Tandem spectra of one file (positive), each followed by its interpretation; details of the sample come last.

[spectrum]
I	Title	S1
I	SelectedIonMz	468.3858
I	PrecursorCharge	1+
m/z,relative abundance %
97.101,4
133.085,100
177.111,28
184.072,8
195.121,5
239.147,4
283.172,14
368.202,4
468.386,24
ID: Peaks explained: 283.172 C12H27O7+, 239.147 C10H23O6+, 195.121 C8H19O5+, 97.101 C7H13+. Ion C24H54NO7+, likely [M+NH4]+ of C24H50O7; structure open. Likely class: Organooxygen compounds. Confidence 0.98. Observed at 1047 s.
Candidates for C24H50O7 [M+NH4]+, with the chance of each: Hexaethylene glycol monododecyl ether, CCCCCCCCCCCCOCCOCCOCCOCCOCCOCCO, p=55%; none of these, p=45%

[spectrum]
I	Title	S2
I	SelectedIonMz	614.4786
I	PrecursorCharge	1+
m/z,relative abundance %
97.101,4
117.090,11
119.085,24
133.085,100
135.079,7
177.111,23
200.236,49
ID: Main product ions: 200.236 C13H30N+, 133.085 C6H13O3+, 119.085 C9H11+. The ion is C31H68NO10+. Likely class: Organooxygen compounds. Confidence 0.90. Observed at 1091 s.

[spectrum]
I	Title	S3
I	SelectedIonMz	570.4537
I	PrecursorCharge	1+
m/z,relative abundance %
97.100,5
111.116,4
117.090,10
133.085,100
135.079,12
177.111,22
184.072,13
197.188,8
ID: Peaks explained: 177.111 C8H17O4+, 133.085 C6H13O3+. Ion C29H64NO9+, likely [M+NH4]+ of C29H60O9; structure open. Likely class: Organooxygen compounds. Confidence 0.97. Observed at 1107 s.
Candidates for C29H60O9 [M+NH4]+, with the chance of each: CCCCCCCCCCCCCOCCOCCOCCOCCOCCOCCOCCOCCO, p=44%; CC(C)CCCCCCCCCCOCCOCCOCCOCCOCCOCCOCCOCCO, p=5%; none of these, p=51%

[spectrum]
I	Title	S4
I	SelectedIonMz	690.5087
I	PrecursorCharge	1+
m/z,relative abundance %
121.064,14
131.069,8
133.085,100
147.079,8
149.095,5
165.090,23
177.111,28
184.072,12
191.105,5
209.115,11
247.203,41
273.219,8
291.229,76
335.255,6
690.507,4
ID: Fragments: 291.229 C19H31O2+, 247.203 C17H27O+, 165.090 C10H13O2+, 121.064 C8H9O+. Ion C37H72NO10+, likely [M+NH4]+ of C37H68O10; structure open. Likely class: Phenol ethers. Confidence 0.98. Observed at 1122 s.
Candidates for C37H68O10 [M+NH4]+, with the chance of each: CCCCCCCCCc1ccc(OCCOCCOCCOCCOCCOCCOCCOCCOCCOCCCC)cc1, p=13%; CCCCCCCCCc1ccc(OCCOCCOCCOCCOCCOCCOCCOCCOCCOC(C)(C)C)cc1 (in silico), p=7%; none of these, p=80%

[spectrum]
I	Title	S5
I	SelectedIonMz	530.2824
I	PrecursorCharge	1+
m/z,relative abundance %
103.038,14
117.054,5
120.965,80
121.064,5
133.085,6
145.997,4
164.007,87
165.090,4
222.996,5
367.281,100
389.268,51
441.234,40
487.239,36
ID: Fragments: 441.234 C21H39NaO6P+, 367.281 C22H39O4+, 164.007 C2H8NNaO4P+. Ion C24H46NNaO8P+, likely [M+Na]+ of C24H46NO8P; structure open. Likely class: Glycerophospholipids. Confidence 0.96. Observed at 1129 s.
Candidates for C24H46NO8P [M+Na]+, with the chance of each: CCCCCCCCC=CCCCCCCCC(=O)OCC(COP(=O)(O)OCCN)OC=O (in silico), p=7%; CCCCCCCCC=CCCCCCCCC(=O)OC(COC=O)COP(=O)(O)OCCN (in silico), p=5%; none of these, p=88%

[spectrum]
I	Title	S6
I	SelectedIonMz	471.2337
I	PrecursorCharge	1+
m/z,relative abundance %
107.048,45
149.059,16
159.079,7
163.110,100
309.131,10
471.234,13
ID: Fragment formulas: 309.131 C16H21O6+, 163.110 C11H15O+, 149.059 C9H9O2+, 107.048 C7H7O+. The ion is C27H35O7+. Confidence 0.97. Observed at 1165 s.

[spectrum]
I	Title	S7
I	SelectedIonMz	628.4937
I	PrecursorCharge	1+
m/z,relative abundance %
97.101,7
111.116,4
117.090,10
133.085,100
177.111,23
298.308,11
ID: Assigned ions: 298.308 C19H40NO+, 177.111 C8H17O4+, 133.085 C6H13O3+, 117.090 C6H13O2+. Ion C32H70NO10+, likely [M+NH4]+ of C32H66O10; structure open. Likely class: Organooxygen compounds. Confidence 0.98. Observed at 1190 s.
Candidates for C32H66O10 [M+NH4]+, with the chance of each: CCCCCCCCCCCCCCOCCOCCOCCOCCOCCOCCOCCOCCOCCO, p=43%; none of these, p=57%

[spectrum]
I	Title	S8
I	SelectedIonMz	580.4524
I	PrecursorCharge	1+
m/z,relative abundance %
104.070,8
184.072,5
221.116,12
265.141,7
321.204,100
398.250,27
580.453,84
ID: Assigned ions: 398.250 C21H36NO6+, 321.204 C19H29O4+, 221.116 C13H17O3+. Formula only (level 4): ion C34H62NO6+; adduct uncertain. Observed at 1245 s.

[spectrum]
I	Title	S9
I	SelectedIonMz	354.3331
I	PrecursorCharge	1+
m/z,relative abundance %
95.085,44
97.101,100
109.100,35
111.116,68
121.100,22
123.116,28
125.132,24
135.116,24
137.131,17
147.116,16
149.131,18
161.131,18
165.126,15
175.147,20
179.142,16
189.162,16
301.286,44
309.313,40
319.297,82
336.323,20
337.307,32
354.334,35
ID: Assigned ions: 319.297 C22H39O+, 111.116 C8H15+, 97.101 C7H13+. Ion C22H44NO2+, likely [M+H]+ of C22H43NO2; structure open. Confidence 0.71. Observed at 1267 s.

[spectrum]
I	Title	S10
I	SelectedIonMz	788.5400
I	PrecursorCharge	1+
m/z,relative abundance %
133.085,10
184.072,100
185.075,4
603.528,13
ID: Peaks explained: 603.528 C39H71O4+, 184.072 C5H15NO4P+. Ion C42H79NO10P+, likely [M+H]+ of C42H78NO10P; structure open. Likely class: Glycerophospholipids. Confidence 0.96. Observed at 1332 s.

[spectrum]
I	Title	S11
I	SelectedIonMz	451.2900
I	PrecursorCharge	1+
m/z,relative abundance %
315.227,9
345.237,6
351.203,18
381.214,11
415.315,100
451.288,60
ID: Unassigned. Observed at 1352 s.

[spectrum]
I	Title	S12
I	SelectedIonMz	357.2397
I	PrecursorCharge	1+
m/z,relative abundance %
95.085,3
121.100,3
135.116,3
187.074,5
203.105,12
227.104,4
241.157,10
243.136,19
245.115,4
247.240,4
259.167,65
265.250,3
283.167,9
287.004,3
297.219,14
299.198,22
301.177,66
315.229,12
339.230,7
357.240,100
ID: The ion is C23H33O3+. Confidence 0.99. Observed at 1364 s.

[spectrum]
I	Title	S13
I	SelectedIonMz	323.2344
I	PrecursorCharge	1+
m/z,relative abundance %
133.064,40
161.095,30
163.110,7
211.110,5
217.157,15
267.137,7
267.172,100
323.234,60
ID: The ion is C23H31O+. Likely class: Benzene and substituted derivatives. Confidence 0.99. Observed at 1381 s.

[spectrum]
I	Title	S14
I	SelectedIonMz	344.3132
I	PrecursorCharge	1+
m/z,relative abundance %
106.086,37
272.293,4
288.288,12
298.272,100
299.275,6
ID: Assigned ions: 298.272 C18H36NO2+, 288.288 C17H38NO2+, 272.293 C17H38NO+, 106.086 C4H12NO2+. Ion C20H42NO3+, likely [M+H]+ of C20H41NO3; structure open. Confidence 0.91. Observed at 1521 s.
Candidates for C20H41NO3 [M+H]+, with the chance of each: CCCCCCCCCCCCCCCCNC(C(=O)O)C(C)O, p=17%; none of these, p=83%

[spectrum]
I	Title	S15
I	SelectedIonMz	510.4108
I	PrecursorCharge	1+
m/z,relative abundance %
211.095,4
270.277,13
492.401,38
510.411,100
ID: Fragment formulas: 492.401 C30H54NO4+, 270.277 C17H36NO+, 211.095 C11H15O4+. The ion is C30H56NO5+. Confidence 0.98. Observed at 1568 s.

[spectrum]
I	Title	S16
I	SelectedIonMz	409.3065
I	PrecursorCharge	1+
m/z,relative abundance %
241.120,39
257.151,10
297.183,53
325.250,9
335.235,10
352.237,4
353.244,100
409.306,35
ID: Fragment formulas: 353.244 C24H33O2+, 297.183 C20H25O2+, 257.151 C17H21O2+, 241.120 C16H17O2+. Ion C28H41O2+, likely [M+H]+ of C28H40O2; structure open. Confidence 0.86. Observed at 1572 s.
Candidates for C28H40O2 [M+H]+, with the chance of each: CC(C)(C)C1=CC(=C2C=C(C(C)(C)C)C(=O)C(C(C)(C)C)=C2)C=C(C(C)(C)C)C1=O, p=37%; CCC(C)C1=CC(=C2C=C(C(C)CC)C(=O)C(C(C)CC)=C2)C=C(C(C)CC)C1=O, p=8%; CCCCC1=CC(=C2C=C(CCCC)C(=O)C(CCCC)=C2)C=C(CCCC)C1=O, p=4%; CC(C)(C)C1=CC(=C2C=C(C(C)(C)C)C=C(C(C)(C)C)C2=O)C(=O)C(C(C)(C)C)=C1, p=3%; none of these, p=48%

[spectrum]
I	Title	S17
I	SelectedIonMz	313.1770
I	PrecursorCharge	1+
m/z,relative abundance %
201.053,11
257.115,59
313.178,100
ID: Peaks explained: 257.115 C16H17O3+, 201.053 C12H9O3+. The ion is C20H25O3+. Confidence 1.00. Observed at 1574 s.

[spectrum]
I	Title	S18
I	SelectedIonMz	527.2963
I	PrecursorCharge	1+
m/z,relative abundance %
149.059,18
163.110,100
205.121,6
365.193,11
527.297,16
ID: Main product ions: 365.193 C20H29O6+, 205.121 C13H17O2+, 163.110 C11H15O+, 149.059 C9H9O2+. Ion formula probably C31H43O7+. Confidence 0.90. Observed at 1653 s.

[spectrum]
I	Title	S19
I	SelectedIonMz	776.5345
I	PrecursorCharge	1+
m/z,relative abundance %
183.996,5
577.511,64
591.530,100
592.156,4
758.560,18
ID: Fragments are those of a phosphatidylserine. Mass fits PS 35:1, C41H78NO10P, as [M+H]+. Sum composition; the individual chains are not resolved. Observed at 1696 s.

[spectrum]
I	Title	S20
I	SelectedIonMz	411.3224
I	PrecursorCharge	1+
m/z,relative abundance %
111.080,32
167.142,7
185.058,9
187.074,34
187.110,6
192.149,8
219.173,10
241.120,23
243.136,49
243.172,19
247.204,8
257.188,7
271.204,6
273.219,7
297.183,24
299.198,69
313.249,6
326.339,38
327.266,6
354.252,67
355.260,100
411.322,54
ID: Ion C28H43O2+, likely [M+H]+ of C28H42O2; structure open. Confidence 0.90. Observed at 1785 s.
Candidates for C28H42O2 [M+H]+, with the chance of each: 2,6-ditert-butyl-4-(3,5-ditert-butyl-4-hydroxyphenyl)phenol, CC(C)(C)c1cc(-c2cc(C(C)(C)C)c(O)c(C(C)(C)C)c2)cc(C(C)(C)C)c1O, p=23%; CC(C)(C)C1=CC(C(C)(C)C)C=C(C2=CC(C(C)(C)C)C=C(C(C)(C)C)C2=O)C1=O, p=7%; none of these, p=70%

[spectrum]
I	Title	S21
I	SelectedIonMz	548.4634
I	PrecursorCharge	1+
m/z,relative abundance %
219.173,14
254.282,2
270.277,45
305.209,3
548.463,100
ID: Ion formula probably C34H62NO4+. This ion alone may not settle the call. Confidence 0.55. Observed at 1800 s.

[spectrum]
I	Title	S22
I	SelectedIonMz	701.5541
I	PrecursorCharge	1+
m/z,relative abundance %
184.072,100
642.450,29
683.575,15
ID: Level 3: SM 34:2;O2 | C39H77N2O6P | [M+H]+. Only the total of carbons and double bonds is known. Observed at 1954 s.

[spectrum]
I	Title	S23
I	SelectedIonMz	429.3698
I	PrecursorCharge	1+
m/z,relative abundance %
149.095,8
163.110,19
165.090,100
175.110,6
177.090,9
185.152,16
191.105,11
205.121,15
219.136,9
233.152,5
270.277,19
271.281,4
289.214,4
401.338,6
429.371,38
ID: The ion is C29H49O2+. Likely class: Prenol lipids. Confidence 0.99. Observed at 1957 s.

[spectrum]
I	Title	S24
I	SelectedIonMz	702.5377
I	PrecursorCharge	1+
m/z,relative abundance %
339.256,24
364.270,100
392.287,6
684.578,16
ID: Unassigned. Observed at 3007 s.

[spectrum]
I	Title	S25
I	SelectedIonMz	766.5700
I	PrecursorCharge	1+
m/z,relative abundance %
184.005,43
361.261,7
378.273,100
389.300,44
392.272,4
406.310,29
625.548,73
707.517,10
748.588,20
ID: Peaks explained: 625.548 C42H73O3+, 378.273 C19H41NO4P+. The ion is C44H81NO7P+. Likely class: Glycerophospholipids. Confidence 0.96. Observed at 3013 s.

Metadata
Organism or sample type: Homo sapiens
Acquired on: LTQ Orbitrap Velos
Preparation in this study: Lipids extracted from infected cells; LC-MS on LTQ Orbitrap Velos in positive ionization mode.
Material: cells
Dose: MOI 5
Time: 12 h post-infection
Method: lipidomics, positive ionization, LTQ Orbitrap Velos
Treatment: mock infection
Strain: 2B4
Dataset: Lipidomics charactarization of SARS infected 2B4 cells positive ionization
